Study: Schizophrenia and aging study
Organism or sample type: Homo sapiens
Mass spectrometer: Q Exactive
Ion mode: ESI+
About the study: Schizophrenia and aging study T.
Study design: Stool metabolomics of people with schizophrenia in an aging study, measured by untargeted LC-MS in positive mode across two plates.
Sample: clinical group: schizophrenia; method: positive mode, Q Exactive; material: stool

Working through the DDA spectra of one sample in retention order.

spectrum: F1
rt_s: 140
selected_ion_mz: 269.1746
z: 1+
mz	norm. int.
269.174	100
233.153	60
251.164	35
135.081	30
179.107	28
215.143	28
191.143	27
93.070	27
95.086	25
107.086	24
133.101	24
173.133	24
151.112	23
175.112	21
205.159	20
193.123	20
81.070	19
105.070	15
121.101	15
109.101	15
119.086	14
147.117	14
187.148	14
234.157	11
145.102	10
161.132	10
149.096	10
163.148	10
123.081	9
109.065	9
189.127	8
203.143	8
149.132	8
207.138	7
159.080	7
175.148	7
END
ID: Level 3: related to the [M+H]+ ion of Verrucarol, CC1=CC2OC3CC(O)C(C)(C2(CO)CC1)C31CO1, with +H2 (+2.0157 Da). Ion C15H25O4+, neutral C15H24O4. Suggests two more hydrogens (a reduced form). The scaffold is a hypothesis.
Peaks:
  m/z 81.070 C6H9+ (loss of C9H16O4)
  m/z 93.070 C7H9+ (loss of C8H16O4)
  m/z 95.086 C7H11+ (loss of C8H14O4)
  m/z 105.070 C8H9+ (loss of C7H16O4)
  m/z 107.086 C8H11+ (loss of C7H14O4)
  m/z 109.065 C7H9O+ (loss of C8H16O3)
  m/z 109.101 C8H13+ (loss of C7H12O4)
  m/z 119.086 C9H11+ (loss of C6H14O4)
  m/z 121.101 C9H13+ (loss of C6H12O4)
  m/z 123.081 C8H11O+ (loss of C7H14O3)
  m/z 133.101 C10H13+ (loss of C5H12O4)
  m/z 135.081 C9H11O+ (loss of C6H14O3)
  m/z 145.102 C11H13+ (loss of C4H12O4)
  m/z 147.117 C11H15+ (loss of C4H10O4)
  m/z 149.096 C10H13O+ (loss of C5H12O3)
  m/z 149.132 C11H17+ (loss of C4H8O4)
  m/z 161.132 C12H17+ (loss of C3H8O4)
  m/z 163.148 C12H19+ (loss of C3H6O4)
  m/z 173.133 C13H17+ (loss of C2H8O4)
  m/z 175.112 C12H15O+ (loss of C3H10O3)
  m/z 175.148 C13H19+ (loss of C2H6O4)
  m/z 187.148 C14H19+ (loss of CH6O4)
  m/z 189.127 C13H17O+ (loss of C2H8O3)
  m/z 191.143 C13H19O+ (loss of C2H6O3)
  m/z 203.143 C14H19O+ (loss of CH6O3)
  m/z 205.159 C14H21O+ (loss of CH2O2 + H2O)
  m/z 207.138 C13H19O2+ (loss of C2H6O2)
  m/z 215.143 C15H19O+ (loss of 3 H2O)
  m/z 233.153 C15H21O2+ (loss of 2 H2O)
  m/z 251.164 C15H23O3+ (loss of H2O)
  m/z 269.174 precursor

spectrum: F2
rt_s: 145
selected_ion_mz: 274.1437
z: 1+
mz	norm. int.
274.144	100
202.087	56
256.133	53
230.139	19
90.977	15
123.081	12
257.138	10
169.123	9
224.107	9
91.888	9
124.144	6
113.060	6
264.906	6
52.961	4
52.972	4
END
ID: The ion is C16H20NO3+. Confidence 0.98.
Structure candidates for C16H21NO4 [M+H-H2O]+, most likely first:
  Edulinine, COc1c(CC(O)C(C)(C)O)c(=O)n(C)c2ccccc12 13%
  none of these 87%
Peaks:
  m/z 113.060 C6H9O2+ (loss of C10H11NO)
  m/z 123.081 C8H11O+ (loss of C8H9NO2)
  m/z 169.123 C10H17O2+ (loss of C6H3NO)
  m/z 202.087 C12H12NO2+ (loss of C4H8O)
  m/z 224.107 C15H14NO+ (loss of CH6O2)
  m/z 256.133 C16H18NO2+ (loss of H2O)
  m/z 274.144 precursor

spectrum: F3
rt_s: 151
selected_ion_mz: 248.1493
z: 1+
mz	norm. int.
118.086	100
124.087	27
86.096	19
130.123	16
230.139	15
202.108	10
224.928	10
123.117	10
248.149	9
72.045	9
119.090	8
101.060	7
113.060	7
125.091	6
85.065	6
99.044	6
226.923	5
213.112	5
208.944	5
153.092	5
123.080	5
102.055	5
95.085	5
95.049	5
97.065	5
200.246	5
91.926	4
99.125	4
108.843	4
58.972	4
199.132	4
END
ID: C11H22NO5+; most likely C11H21NO5 as [M+H]+. No structure assigned. Likely class: Carboxylic acids and derivatives. Confidence 0.90.
Structure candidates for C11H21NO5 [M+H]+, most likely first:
  CCOC(=O)CCNC(=O)C(O)C(C)(C)CO 41%
  none of these 59%
Peaks:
  m/z 72.045 C3H6NO+ (loss of C8H16O4)
  m/z 85.065 C5H9O+ (loss of C6H13NO4)
  m/z 86.096 C5H12N+ (loss of C6H10O5)
  m/z 95.049 C6H7O+ (loss of C5H15NO4)
  m/z 95.085 C7H11+ (loss of C4H11NO5)
  m/z 97.065 C6H9O+ (loss of C5H13NO4)
  m/z 99.044 C5H7O2+ (loss of C6H15NO3)
  m/z 101.060 C5H9O2+ (loss of C6H13NO3)
  m/z 102.055 C4H8NO2+ (loss of C7H14O3)
  m/z 113.060 C6H9O2+ (loss of C5H13NO3)
  m/z 118.086 C5H12NO2+ (loss of C6H10O3)
  m/z 123.080 C8H11O+ (loss of C3H11NO4)
  m/z 123.117 C9H15+ (loss of C2H7NO5)
  m/z 130.123 C7H16NO+ (loss of C4H6O4)
  m/z 153.092 C9H13O2+ (loss of C2H9NO3)
  m/z 202.108 C9H16NO4+ (loss of C2H6O)
  m/z 213.112 C11H17O4+ (loss of H2O + NH3)
  m/z 230.139 C11H20NO4+ (loss of H2O)
  m/z 248.149 precursor

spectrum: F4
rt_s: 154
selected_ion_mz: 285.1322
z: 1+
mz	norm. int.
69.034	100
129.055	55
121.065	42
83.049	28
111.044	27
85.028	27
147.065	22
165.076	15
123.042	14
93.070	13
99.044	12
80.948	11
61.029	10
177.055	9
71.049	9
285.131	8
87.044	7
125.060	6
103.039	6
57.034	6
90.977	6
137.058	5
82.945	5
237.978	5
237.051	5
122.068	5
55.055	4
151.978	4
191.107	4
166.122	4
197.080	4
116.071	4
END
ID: C14H21O6+; most likely C14H20O6 as [M+H]+. No structure assigned. Confidence 0.97.
Structure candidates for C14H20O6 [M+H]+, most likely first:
  Cc1ccc(C2OCC(O)C(C(O)C(O)CO)O2)cc1 11%
  Cc1ccc(C2OC(CO)C(O)C(C(O)CO)O2)cc1 9%
  OCC(O)C1OCc2ccccc2COC1C(O)CO 6%
  none of these 74%
Peaks:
  m/z 55.055 C4H7+
  m/z 57.034 C3H5O+
  m/z 61.029 C2H5O2+
  m/z 69.034 C4H5O+
  m/z 71.049 C4H7O+
  m/z 83.049 C5H7O+
  m/z 85.028 C4H5O2+
  m/z 87.044 C4H7O2+ (loss of C10H14O4)
  m/z 93.070 C7H9+ (loss of C7H12O6)
  m/z 99.044 C5H7O2+ (loss of C9H14O4)
  m/z 103.039 C4H7O3+ (loss of C10H14O3)
  m/z 111.044 C6H7O2+ (loss of C8H14O4)
  m/z 121.065 C8H9O+ (loss of C6H12O5)
  m/z 125.060 C7H9O2+ (loss of C7H12O4)
  m/z 129.055 C6H9O3+ (loss of C8H12O3)
  m/z 147.065 C6H11O4+ (loss of C8H10O2)
  m/z 165.076 C6H13O5+ (loss of C8H8O)
  m/z 191.107 C12H15O2+ (loss of C2H6O4)
  m/z 285.131 precursor

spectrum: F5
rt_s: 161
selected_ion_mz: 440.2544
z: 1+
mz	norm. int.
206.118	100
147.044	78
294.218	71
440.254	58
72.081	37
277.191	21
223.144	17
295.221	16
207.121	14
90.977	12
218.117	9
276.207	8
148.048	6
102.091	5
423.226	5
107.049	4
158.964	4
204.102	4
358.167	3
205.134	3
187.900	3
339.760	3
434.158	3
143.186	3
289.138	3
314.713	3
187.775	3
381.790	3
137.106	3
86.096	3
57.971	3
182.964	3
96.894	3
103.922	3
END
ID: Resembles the [M+H]+ spectrum of Dicoumaroyl Spermidine (O=C(C=Cc1ccc(O)cc1)NCCCCNCCCNC(=O)C=Cc1ccc(O)cc1, m/z 438.2387); the precursor differs by +H2. So [M+H]+ of C25H33N3O4. The formula is firmer than the structure.
Peaks:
  m/z 72.081 C4H10N+
  m/z 147.044 C9H7O2+
  m/z 204.102 C12H14NO2+
  m/z 205.134 C12H17N2O+
  m/z 206.118 C12H16NO2+
  m/z 223.144 C12H19N2O2+
  m/z 276.207 C16H26N3O+ (loss of C9H8O3)
  m/z 277.191 C16H25N2O2+ (loss of C9H9NO2)
  m/z 294.218 C16H28N3O2+ (loss of C9H6O2)
  m/z 440.254 precursor

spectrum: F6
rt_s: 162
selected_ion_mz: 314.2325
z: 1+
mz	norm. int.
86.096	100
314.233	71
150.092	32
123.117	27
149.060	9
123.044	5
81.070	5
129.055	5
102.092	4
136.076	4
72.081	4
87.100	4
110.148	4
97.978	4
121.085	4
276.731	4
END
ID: The ion is C17H32NO4+. Confidence 0.96.
Peaks:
  m/z 72.081 C4H10N+
  m/z 81.070 C6H9+
  m/z 86.096 C5H12N+
  m/z 102.092 C5H12NO+
  m/z 123.044 C7H7O2+ (loss of C10H25NO2)
  m/z 123.117 C9H15+ (loss of C8H17NO4)
  m/z 129.055 C6H9O3+ (loss of C11H23NO)
  m/z 136.076 C8H10NO+ (loss of C9H22O3)
  m/z 149.060 C9H9O2+ (loss of C8H23NO2)
  m/z 150.092 C9H12NO+ (loss of C8H20O3)
  m/z 314.233 precursor

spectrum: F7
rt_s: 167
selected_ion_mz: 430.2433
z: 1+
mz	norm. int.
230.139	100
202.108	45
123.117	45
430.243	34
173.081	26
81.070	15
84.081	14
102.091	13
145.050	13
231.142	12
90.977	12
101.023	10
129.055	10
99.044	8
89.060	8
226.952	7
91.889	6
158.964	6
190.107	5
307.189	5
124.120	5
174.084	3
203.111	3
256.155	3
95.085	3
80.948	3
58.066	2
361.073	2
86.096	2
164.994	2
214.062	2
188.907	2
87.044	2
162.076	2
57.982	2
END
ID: C21H36NO8+; most likely C21H35NO8 as [M+H]+. No structure assigned. Confidence 0.92.
Structure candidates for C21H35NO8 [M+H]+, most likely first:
  CCOC(=O)CCC(=O)OCCN1C(C)(C)CC(OC(=O)CCC(=O)O)CC1(C)C (in silico) 20%
  none of these 80%
Peaks:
  m/z 81.070 C6H9+
  m/z 84.081 C5H10N+
  m/z 89.060 C4H9O2+
  m/z 99.044 C5H7O2+
  m/z 101.023 C4H5O3+
  m/z 102.091 C5H12NO+
  m/z 123.117 C9H15+
  m/z 129.055 C6H9O3+
  m/z 145.050 C6H9O4+
  m/z 173.081 C8H13O4+
  m/z 190.107 C8H16NO4+
  m/z 202.108 C9H16NO4+
  m/z 230.139 C11H20NO4+
  m/z 430.243 precursor

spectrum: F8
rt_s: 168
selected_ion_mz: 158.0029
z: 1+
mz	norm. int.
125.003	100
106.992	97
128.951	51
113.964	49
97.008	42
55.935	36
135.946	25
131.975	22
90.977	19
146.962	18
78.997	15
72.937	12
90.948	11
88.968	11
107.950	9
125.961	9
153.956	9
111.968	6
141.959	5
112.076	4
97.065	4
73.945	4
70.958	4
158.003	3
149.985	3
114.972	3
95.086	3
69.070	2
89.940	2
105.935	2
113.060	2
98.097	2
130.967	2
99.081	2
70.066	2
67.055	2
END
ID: No confident match or formula.

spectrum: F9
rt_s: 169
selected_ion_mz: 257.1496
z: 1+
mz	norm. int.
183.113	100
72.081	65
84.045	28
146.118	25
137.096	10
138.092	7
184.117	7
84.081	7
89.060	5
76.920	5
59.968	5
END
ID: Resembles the [M+H]+ spectrum of Pyroglutamylvaline (CC(C)C(NC(=O)C1CCC(=O)N1)C(=O)O, m/z 229.1183); the precursor differs by +C2H4. That gives C12H20N2O4 ([M+H]+). The formula is firmer than the structure.
Peaks:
  m/z 72.081 C4H10N+ (loss of C8H11NO4)
  m/z 84.045 C4H6NO+ (loss of C8H15NO3)
  m/z 84.081 C5H10N+ (loss of C7H11NO4)
  m/z 138.092 C8H12NO+ (loss of C4H9NO3)
  m/z 146.118 C7H16NO2+ (loss of C5H5NO2)
  m/z 183.113 C9H15N2O2+ (loss of C3H6O2)

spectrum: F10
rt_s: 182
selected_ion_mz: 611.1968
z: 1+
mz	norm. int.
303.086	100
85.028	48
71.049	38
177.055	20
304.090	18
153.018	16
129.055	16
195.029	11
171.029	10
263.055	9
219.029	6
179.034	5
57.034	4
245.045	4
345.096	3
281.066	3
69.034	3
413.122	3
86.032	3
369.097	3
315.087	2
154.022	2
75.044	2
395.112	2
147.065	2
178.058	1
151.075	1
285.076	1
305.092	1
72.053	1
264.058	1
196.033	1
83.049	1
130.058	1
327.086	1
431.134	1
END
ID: [M+H]+ of C28H34O15: Neohesperidin, COc1ccc(C2CC(=O)c3c(O)cc(OC4OC(CO)C(O)C(O)C4OC4OC(C)C(O)C(O)C4O)cc3O2)cc1O, or an isomer much like it. Likely class: Flavonoids. Confidence 0.99.
Structure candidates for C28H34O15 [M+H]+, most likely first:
  Hesperidin, COc1ccc(C2CC(=O)c3c(O)cc(OC4OC(COC5OC(C)C(O)C(O)C5O)C(O)C(O)C4O)cc3O2)cc1O 30%
  Neohesperidin, COc1ccc(C2CC(=O)c3c(O)cc(OC4OC(CO)C(O)C(O)C4OC4OC(C)C(O)C(O)C4O)cc3O2)cc1O 18%
  Clematin, COc1cc(C2CC(=O)c3c(O)cc(OC4OC(COC5OC(C)C(O)C(O)C5O)C(O)C(O)C4O)cc3O2)ccc1O 4%
  none of these 48%
Peaks:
  m/z 57.034 C3H5O+
  m/z 71.049 C4H7O+
  m/z 85.028 C4H5O2+
  m/z 129.055 C6H9O3+
  m/z 153.018 C7H5O4+
  m/z 171.029 C7H7O5+
  m/z 177.055 C10H9O3+
  m/z 179.034 C9H7O4+
  m/z 195.029 C9H7O5+
  m/z 219.029 C11H7O5+
  m/z 263.055 C13H11O6+
  m/z 303.086 C16H15O6+

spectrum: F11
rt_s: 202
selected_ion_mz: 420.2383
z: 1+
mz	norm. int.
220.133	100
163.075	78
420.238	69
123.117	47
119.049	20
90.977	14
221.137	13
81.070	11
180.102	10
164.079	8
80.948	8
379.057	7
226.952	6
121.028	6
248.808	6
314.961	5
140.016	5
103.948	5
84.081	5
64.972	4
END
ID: C23H34NO6+; most likely C23H33NO6 as [M+H]+. No structure assigned. Likely class: Benzene and substituted derivatives. Confidence 0.91.
Structure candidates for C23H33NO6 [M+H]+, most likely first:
  Cc1ccc(C(=O)OCCN2C(C)(C)CC(OC(=O)CCC(=O)O)CC2(C)C)cc1 (in silico) 16%
  none of these 84%
Peaks:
  m/z 81.070 C6H9+
  m/z 84.081 C5H10N+
  m/z 119.049 C8H7O+
  m/z 121.028 C7H5O2+
  m/z 123.117 C9H15+
  m/z 163.075 C10H11O2+
  m/z 180.102 C10H14NO2+
  m/z 220.133 C13H18NO2+
  m/z 420.238 precursor

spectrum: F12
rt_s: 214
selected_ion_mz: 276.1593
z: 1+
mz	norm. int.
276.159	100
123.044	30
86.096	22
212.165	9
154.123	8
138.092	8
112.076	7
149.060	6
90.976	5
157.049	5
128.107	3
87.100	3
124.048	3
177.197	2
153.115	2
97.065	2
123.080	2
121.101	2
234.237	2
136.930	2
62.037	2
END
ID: C16H22NO3+; most likely C16H21NO3 as [M+H]+. No structure assigned. Confidence 0.96.
Structure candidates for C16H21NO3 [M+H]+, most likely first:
  O=C(C=CCCc1ccc(O)c(O)c1)N1CCCCC1 (in silico) 21%
  none of these 79%
Peaks:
  m/z 86.096 C5H12N+ (loss of C11H10O3)
  m/z 97.065 C6H9O+ (loss of C10H13NO2)
  m/z 112.076 C6H10NO+ (loss of C10H12O2)
  m/z 121.101 C9H13+ (loss of C7H9NO3)
  m/z 123.044 C7H7O2+ (loss of C9H15NO)
  m/z 123.080 C8H11O+ (loss of C8H11NO2)
  m/z 128.107 C7H14NO+ (loss of C9H8O2)
  m/z 138.092 C8H12NO+ (loss of C8H10O2)
  m/z 149.060 C9H9O2+ (loss of C7H13NO)
  m/z 154.123 C9H16NO+ (loss of C7H6O2)
  m/z 276.159 precursor

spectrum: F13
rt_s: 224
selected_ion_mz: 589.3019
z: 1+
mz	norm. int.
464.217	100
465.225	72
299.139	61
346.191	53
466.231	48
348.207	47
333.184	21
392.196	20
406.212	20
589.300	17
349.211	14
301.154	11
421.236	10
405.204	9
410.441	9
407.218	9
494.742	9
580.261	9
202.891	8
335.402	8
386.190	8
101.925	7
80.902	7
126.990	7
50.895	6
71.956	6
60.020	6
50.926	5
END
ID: C33H41N4O6+; most likely C33H40N4O6 as [M+H]+. No structure assigned. Confidence 0.94.
Peaks:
  m/z 299.139 C17H19N2O3+
  m/z 301.154 C17H21N2O3+
  m/z 346.191 C22H24N3O+
  m/z 348.207 C22H26N3O+
  m/z 392.196 C23H26N3O3+ (loss of C10H15NO3)
  m/z 406.212 C24H28N3O3+ (loss of C9H13NO3)
  m/z 464.217 C26H30N3O5+ (loss of C7H11NO)
  m/z 465.225 C26H31N3O5+•
  m/z 589.300 precursor

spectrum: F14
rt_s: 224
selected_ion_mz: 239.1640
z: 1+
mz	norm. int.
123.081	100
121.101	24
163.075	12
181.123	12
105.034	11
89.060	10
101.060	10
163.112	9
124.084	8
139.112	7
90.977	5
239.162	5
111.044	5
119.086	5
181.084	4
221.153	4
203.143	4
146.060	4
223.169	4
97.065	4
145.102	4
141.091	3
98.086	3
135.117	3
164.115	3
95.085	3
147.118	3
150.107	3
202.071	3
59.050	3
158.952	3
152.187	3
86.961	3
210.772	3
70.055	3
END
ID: The ion is C14H23O3+. Confidence 0.97.
Peaks:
  m/z 101.060 C5H9O2+ (loss of C9H14O)
  m/z 105.034 C7H5O+ (loss of C7H18O2)
  m/z 111.044 C6H7O2+ (loss of C8H16O)
  m/z 119.086 C9H11+ (loss of C5H12O3)
  m/z 121.101 C9H13+ (loss of C5H10O3)
  m/z 123.081 C8H11O+ (loss of C6H12O2)
  m/z 139.112 C9H15O+ (loss of C5H8O2)
  m/z 163.112 C11H15O+ (loss of C3H8O2)
  m/z 181.123 C11H17O2+ (loss of C3H6O)
  m/z 221.153 C14H21O2+ (loss of H2O)
  m/z 239.162 precursor

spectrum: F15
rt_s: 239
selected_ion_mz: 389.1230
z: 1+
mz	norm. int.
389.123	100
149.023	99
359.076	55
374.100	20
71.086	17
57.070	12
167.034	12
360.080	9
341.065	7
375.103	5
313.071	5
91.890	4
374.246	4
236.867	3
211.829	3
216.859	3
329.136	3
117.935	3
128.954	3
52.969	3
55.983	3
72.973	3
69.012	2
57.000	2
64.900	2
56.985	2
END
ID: C20H21O8+; most likely C20H20O8 as [M+H]+. No structure assigned. Likely class: Flavonoids. Confidence 0.98.
Peaks:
  m/z 57.070 C4H9+
  m/z 71.086 C5H11+
  m/z 149.023 C8H5O3+
  m/z 167.034 C8H7O4+
  m/z 313.071 C17H13O6+ (loss of C3H8O2)
  m/z 341.065 C18H13O7+ (loss of C2H8O)
  m/z 359.076 C18H15O8+ (loss of C2H6)
  m/z 374.100 C19H18O8+•
  m/z 389.123 precursor

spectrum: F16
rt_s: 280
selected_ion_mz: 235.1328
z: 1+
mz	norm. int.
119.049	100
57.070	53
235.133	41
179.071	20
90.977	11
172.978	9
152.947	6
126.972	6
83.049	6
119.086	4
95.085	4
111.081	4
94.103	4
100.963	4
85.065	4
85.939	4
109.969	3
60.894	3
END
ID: The ion is C14H19O3+. Confidence 1.00.
Peaks:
  m/z 57.070 C4H9+ (loss of C10H10O3)
  m/z 83.049 C5H7O+ (loss of C9H12O2)
  m/z 95.085 C7H11+ (loss of C7H8O3)
  m/z 111.081 C7H11O+ (loss of C7H8O2)
  m/z 119.049 C8H7O+ (loss of C6H12O2)
  m/z 119.086 C9H11+ (loss of C5H8O3)
  m/z 179.071 C10H11O3+ (loss of C4H8)
  m/z 235.133 precursor

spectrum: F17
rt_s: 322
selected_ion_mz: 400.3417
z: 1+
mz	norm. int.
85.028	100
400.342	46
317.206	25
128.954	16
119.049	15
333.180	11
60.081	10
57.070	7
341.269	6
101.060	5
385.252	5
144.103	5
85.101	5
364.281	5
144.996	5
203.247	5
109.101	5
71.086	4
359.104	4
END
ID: Fragments are those of a acylcarnitine. Mass fits CAR 16:0, C23H45NO4, as [M+H]+.
Peaks:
  m/z 57.070 C4H9+
  m/z 60.081 C3H10N+
  m/z 71.086 C5H11+
  m/z 85.028 C4H5O2+
  m/z 85.101 C6H13+
  m/z 101.060 C5H9O2+
  m/z 109.101 C8H13+
  m/z 119.049 C8H7O+
  m/z 144.103 C7H14NO2+
  m/z 341.269 C20H37O4+ (loss of C3H9N)
  m/z 400.342 precursor

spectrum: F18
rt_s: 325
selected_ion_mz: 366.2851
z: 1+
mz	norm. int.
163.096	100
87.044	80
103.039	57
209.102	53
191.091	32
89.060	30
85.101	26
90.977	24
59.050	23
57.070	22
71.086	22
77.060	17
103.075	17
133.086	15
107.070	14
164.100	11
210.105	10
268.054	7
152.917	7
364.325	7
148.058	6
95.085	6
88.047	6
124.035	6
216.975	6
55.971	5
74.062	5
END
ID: C18H40NO6+; most likely C18H36O6 as [M+NH4]+. No structure assigned. Confidence 0.97.
Structure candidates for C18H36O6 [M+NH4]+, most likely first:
  CCCCCCCCCCOC(=O)COCCOCCOCCO (in silico) 19%
  none of these 81%
Peaks:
  m/z 57.070 C4H9+
  m/z 59.050 C3H7O+
  m/z 71.086 C5H11+
  m/z 77.060 C3H9O2+
  m/z 85.101 C6H13+
  m/z 87.044 C4H7O2+
  m/z 89.060 C4H9O2+
  m/z 95.085 C7H11+
  m/z 103.039 C4H7O3+
  m/z 103.075 C5H11O2+
  m/z 107.070 C4H11O3+
  m/z 133.086 C6H13O3+
  m/z 163.096 C7H15O4+
  m/z 191.091 C8H15O5+ (loss of C10H25NO)
  m/z 209.102 C8H17O6+ (loss of C10H23N)
